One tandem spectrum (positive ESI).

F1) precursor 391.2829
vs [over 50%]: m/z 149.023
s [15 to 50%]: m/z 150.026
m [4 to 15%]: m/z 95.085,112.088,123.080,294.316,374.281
C24H39O4+; most likely C24H38O4 as [M+H]+. No structure assigned. Likely class: Benzene and substituted derivatives. Estimated probability 0.91. RT = 25.5 min.
Ranked candidates for C24H38O4 [M+H]+: 0.05 Dioctyl Phthalate, CCCCCCCCOC(=O)c1ccccc1C(=O)OCCCCCCCC | 0.04 Diisooctyl phthalate, CC(C)CCCCCOC(=O)c1ccccc1C(=O)OCCCCCC(C)C | 0.03 Di-n-2-propylpentylphthalate, CCCC(CCC)COC(=O)c1ccccc1C(=O)OCC(CCC)CCC | 0.88 other
Fragment ions: 149.023: C8H5O3+ | 123.080: C8H11O+ | 95.085: C7H11+

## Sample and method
Source: Homo sapiens
MS platform: LTQ Velos ETD
Preparation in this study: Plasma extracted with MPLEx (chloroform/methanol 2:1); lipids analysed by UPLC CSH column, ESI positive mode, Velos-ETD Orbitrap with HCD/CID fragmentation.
Method: LC-MS/MS lipidomics, positive mode
Material: blood plasma
Dataset: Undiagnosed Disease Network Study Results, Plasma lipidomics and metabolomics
